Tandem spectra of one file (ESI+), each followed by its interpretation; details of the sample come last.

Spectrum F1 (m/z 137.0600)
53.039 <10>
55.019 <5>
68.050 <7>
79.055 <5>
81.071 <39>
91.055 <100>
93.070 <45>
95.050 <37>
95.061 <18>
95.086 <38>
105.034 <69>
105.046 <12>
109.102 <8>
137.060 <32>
Ion formula C8H9O2+; adduct and structure open. Class: Benzene and substituted derivatives. RT 17.1 min.
Assigned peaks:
  53.039: C4H5+ (loss of C4H4O2)
  55.019: C3H3O+ (loss of C5H6O)
  79.055: C6H7+ (loss of C2H2O2)
  81.071: C6H9+ (loss of C2O2)
  91.055: C7H7+ (loss of CH2O2)
  93.070: C7H9+ (loss of CO2)
  95.050: C6H7O+ (loss of C2H2O)
  105.034: C7H5O+ (loss of CH4O)
  137.060: C8H9O2+ precursor

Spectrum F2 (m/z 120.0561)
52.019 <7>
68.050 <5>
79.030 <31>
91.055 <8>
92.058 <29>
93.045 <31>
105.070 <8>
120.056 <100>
Ion formula C6H6N3+; adduct and structure open. RT 17.1 min.
Assigned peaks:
  52.019: C3H2N+ (loss of C3H4N2)
  79.030: C4H3N2+ (loss of C2H3N)
  93.045: C5H5N2+ (loss of HCN)
  120.056: C6H6N3+ precursor

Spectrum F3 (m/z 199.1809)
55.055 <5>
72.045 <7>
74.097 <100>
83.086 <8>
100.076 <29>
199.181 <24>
Ion C11H23N2O+, likely [M+H]+ of C11H22N2O; structure open. RT 17.1 min.
Assigned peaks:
  55.055: C4H7+
  72.045: C3H6NO+
  74.097: C4H12N+
  83.086: C6H11+
  100.076: C5H10NO+ (loss of C6H13N)
  199.181: C11H23N2O+ precursor
Structure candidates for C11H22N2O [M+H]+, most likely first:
  3-cyclohexyl-1,1-diethylurea, CCN(CC)C(=O)NC1CCCCC1: 0.20
  none of these: 0.80

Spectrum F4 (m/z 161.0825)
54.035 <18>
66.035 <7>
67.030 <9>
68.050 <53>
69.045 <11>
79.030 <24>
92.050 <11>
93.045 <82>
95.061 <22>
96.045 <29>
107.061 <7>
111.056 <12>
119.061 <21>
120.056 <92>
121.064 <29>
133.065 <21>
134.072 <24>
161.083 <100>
Ion formula C8H9N4+; adduct and structure open. RT 17.1 min.
Assigned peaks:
  54.035: C3H4N+
  66.035: C4H4N+ (loss of C4H5N3)
  67.030: C3H3N2+ (loss of C5H6N2)
  68.050: C4H6N+ (loss of C4H3N3)
  69.045: C3H5N2+ (loss of C5H4N2)
  79.030: C4H3N2+ (loss of C4H6N2)
  92.050: C6H6N+ (loss of C2H3N3)
  93.045: C5H5N2+ (loss of C3H4N2)
  95.061: C5H7N2+ (loss of C3H2N2)
  107.061: C6H7N2+ (loss of C2H2N2)
  119.061: C7H7N2+ (loss of CH2N2)
  120.056: C6H6N3+ (loss of C2H3N)
  121.064: C6H7N3+•
  134.072: C7H8N3+ (loss of HCN)
  161.083: C8H9N4+ precursor

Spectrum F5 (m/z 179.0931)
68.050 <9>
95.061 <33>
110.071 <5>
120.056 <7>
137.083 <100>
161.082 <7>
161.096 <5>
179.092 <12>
Ion formula C8H11N4O+; adduct and structure open. RT 17.2 min.
Assigned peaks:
  68.050: C4H6N+
  95.061: C5H7N2+ (loss of C3H4N2O)
  110.071: C5H8N3+ (loss of C3H3NO)
  120.056: C6H6N3+ (loss of C2H5NO)
  137.083: C6H9N4+ (loss of C2H2O)
  161.082: C8H9N4+ (loss of H2O)
  179.092: C8H11N4O+ precursor

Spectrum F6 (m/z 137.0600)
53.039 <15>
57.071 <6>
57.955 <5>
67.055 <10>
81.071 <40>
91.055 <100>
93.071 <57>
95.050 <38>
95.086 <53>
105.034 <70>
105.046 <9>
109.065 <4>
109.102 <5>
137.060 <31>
Ion formula C8H9O2+; adduct and structure open. Class: Benzene and substituted derivatives. RT 17.2 min.
Assigned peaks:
  53.039: C4H5+ (loss of C4H4O2)
  67.055: C5H7+ (loss of C3H2O2)
  81.071: C6H9+ (loss of C2O2)
  91.055: C7H7+ (loss of CH2O2)
  93.071: C7H9+ (loss of CO2)
  95.050: C6H7O+ (loss of C2H2O)
  105.034: C7H5O+ (loss of CH4O)
  109.065: C7H9O+ (loss of CO)
  137.060: C8H9O2+ precursor

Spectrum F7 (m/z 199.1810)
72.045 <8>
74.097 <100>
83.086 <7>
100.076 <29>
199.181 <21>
Ion C11H23N2O+, likely [M+H]+ of C11H22N2O; structure open. Class: Organic carbonic acids and derivatives. RT 17.2 min.
Assigned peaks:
  72.045: C3H6NO+
  74.097: C4H12N+
  83.086: C6H11+
  100.076: C5H10NO+ (loss of C6H13N)
  199.181: C11H23N2O+ precursor
Structure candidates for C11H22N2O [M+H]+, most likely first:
  3-cyclohexyl-1,1-diethylurea, CCN(CC)C(=O)NC1CCCCC1: 0.20
  none of these: 0.80

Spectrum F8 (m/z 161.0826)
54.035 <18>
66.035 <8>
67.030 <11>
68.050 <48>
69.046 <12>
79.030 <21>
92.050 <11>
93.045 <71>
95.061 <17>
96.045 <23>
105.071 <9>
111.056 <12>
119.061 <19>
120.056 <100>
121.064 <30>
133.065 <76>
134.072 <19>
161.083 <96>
Ion formula C8H9N4+; adduct and structure open. RT 17.2 min.
Assigned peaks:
  54.035: C3H4N+
  66.035: C4H4N+ (loss of C4H5N3)
  67.030: C3H3N2+ (loss of C5H6N2)
  68.050: C4H6N+ (loss of C4H3N3)
  69.046: C3H5N2+ (loss of C5H4N2)
  79.030: C4H3N2+ (loss of C4H6N2)
  92.050: C6H6N+ (loss of C2H3N3)
  93.045: C5H5N2+ (loss of C3H4N2)
  95.061: C5H7N2+ (loss of C3H2N2)
  119.061: C7H7N2+ (loss of CH2N2)
  120.056: C6H6N3+ (loss of C2H3N)
  121.064: C6H7N3+•
  134.072: C7H8N3+ (loss of HCN)
  161.083: C8H9N4+ precursor

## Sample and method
MS platform: Q Exactive HF
Study design: Native metabolomics: purified E.coli CutA protein was flow-injected against cell extracts to find bound small molecules. Extracts came from E.coli BW25113 and Synechococcus elongatus PCC 7942, wild type or cutA deletion, extracted with 20% or 80% methanol, with medium controls.
Run type: medium control
Treatment: CutA protein flow injection
Extract: 80% methanol
Medium: BG11
Data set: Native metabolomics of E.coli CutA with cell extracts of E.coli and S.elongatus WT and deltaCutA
Keywords: CutA, native metabolomics
